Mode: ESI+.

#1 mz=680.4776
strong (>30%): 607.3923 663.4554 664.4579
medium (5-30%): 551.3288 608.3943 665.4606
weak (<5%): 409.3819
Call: Composition C42H67NO4P+; not identified further. Another ion of the same compound would help confirm this. Estimated probability 0.91. RT 18.6 min.

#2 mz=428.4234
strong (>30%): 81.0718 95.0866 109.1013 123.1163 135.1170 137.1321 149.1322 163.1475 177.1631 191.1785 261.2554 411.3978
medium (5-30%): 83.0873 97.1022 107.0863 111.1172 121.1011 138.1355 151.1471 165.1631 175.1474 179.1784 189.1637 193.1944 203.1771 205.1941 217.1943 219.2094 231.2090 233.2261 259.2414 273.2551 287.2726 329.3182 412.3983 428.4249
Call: Peaks explained: 163.1475 C12H19+, 149.1322 C11H17+, 137.1321 C10H17+, 123.1163 C9H15+, 109.1013 C8H13+, 95.0866 C7H11+. Composition C30H54N+; not identified further. Estimated probability 0.99. RT 19.2 min.

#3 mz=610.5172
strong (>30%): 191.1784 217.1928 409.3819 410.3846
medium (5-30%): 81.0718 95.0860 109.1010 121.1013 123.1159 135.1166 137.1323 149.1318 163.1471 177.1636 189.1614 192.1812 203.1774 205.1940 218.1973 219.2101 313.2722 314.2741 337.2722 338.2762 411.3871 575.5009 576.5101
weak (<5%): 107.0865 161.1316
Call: Assigned ions: 409.3819 C30H49+, 337.2722 C21H37O3+, 217.1928 C16H25+, 205.1940 C15H25+, 191.1784 C14H23+, 149.1318 C11H17+. Likely formula C40H64O3 ([M+NH4]+, ion C40H68NO3+). Class: Prenol lipids. Estimated probability 0.95. RT 18.8 min.

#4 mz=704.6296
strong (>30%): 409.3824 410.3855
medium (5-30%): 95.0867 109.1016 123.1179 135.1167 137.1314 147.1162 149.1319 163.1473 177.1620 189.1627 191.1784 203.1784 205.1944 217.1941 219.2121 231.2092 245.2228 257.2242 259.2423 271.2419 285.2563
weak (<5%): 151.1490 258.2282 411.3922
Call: Peaks explained: 409.3824 C30H49+, 257.2242 C19H29+, 203.1784 C15H23+. Likely formula C48H78O2 ([M+NH4]+, ion C48H82NO2+). Estimated probability 0.90. RT 19.1 min.
Candidates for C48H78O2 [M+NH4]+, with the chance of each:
- 0.09 C=C(C)C1CCC2(C)CCC3(C)C(CCC4C5(C)CCC(OC(=O)CCCCCCCC=CCC=CCC=CCC)C(C)(C)C5CCC43C)C12
- 0.05 CCC=CCC=CCC=CCCCCCCCC(=O)OC1CCC2(C)C(CCC3(C)C2CC=C2C4C(C)C(C)CCC4(C)CCC23C)C1(C)C
- 0.86 not listed

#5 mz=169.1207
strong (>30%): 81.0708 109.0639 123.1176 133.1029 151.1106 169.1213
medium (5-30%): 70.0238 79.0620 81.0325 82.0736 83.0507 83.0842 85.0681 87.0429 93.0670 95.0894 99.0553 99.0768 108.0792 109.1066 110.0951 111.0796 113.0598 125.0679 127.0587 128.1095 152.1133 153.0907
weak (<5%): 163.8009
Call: Fragments: 151.1106 C10H15O+, 123.1176 C9H15+, 81.0708 C6H9+. Composition C10H17O2+; not identified further. Estimated probability 0.99. RT 19.5 min.
Candidates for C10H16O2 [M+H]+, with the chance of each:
- 0.11 Chrysanthemic acid, CC(C)=CC1C(C(=O)O)C1(C)C
- 0.09 jasmolactone, CC=CCCC1CCCC(=O)O1
- 0.08 3,6-dimethyl-octahydro-1-benzofuran-2-one, CC1CCC2C(C1)OC(=O)C2C
- 0.72 not listed

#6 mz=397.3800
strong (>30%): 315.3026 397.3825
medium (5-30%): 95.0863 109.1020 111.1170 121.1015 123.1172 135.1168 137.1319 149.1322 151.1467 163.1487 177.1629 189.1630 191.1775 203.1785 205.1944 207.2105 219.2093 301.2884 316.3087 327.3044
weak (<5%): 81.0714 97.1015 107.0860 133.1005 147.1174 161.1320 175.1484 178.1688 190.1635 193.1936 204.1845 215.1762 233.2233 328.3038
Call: Composition C29H49+; not identified further. Estimated probability 0.97. RT 19.1 min.

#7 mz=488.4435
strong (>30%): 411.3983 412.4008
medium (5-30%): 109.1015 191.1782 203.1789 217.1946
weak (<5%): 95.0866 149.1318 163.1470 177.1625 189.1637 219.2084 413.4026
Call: Fragments: 411.3983 C30H51+, 217.1946 C16H25+, 203.1789 C15H23+, 191.1782 C14H23+, 109.1015 C8H13+, 95.0866 C7H11+. Likely formula C32H54O2 ([M+NH4]+, ion C32H58NO2+). Estimated probability 0.98. RT 19.7 min.

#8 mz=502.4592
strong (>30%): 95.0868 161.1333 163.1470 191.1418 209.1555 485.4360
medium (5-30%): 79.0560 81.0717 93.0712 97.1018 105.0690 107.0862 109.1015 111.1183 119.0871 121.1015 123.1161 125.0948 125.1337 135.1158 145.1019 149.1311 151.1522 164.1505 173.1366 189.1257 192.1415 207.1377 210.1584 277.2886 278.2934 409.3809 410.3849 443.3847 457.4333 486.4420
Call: Peaks explained: 485.4360 C33H57O2+, 209.1555 C13H21O2+, 191.1418 C13H19O+, 163.1470 C12H19+. Ion formula probably C33H60NO2+. Estimated probability 0.51. RT 19.5 min.

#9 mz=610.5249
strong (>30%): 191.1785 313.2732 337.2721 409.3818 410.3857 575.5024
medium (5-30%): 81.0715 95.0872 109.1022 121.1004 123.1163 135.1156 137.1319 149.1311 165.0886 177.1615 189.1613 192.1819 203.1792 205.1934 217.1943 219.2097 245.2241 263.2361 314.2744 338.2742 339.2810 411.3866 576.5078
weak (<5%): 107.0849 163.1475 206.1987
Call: Fragment formulas: 337.2721 C21H37O3+, 313.2732 C19H37O3+. Composition C40H68NO3+; not identified further. Class: Prenol lipids. Estimated probability 0.96. RT 18.8 min.

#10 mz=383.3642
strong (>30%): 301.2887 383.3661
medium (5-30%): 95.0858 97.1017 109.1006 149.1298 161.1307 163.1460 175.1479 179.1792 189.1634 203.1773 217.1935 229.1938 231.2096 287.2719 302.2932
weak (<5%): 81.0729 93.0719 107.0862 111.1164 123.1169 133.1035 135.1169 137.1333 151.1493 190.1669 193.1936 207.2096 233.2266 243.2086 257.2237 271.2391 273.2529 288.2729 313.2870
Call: Fragments: 301.2887 C22H37+, 287.2719 C21H35+, 229.1938 C17H25+, 189.1634 C14H21+, 175.1479 C13H19+, 97.1017 C7H13+. Composition C28H47+; not identified further. Estimated probability 0.95. RT 18.7 min.

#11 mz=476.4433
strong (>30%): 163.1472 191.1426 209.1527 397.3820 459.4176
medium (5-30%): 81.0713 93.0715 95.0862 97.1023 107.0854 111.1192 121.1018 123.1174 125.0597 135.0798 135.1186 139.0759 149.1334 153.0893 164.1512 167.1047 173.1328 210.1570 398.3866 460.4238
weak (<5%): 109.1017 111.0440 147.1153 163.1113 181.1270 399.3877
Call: Assigned ions: 459.4176 C31H55O2+, 163.1472 C12H19+. Level 4: C31H58NO2+. RT 19.3 min.

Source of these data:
Organism: Euphorbia milii
Acquired on: Maxis II q-TOF
Preparation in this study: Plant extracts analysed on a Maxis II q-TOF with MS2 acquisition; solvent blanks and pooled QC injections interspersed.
Material: stem
Project: Various plant parts
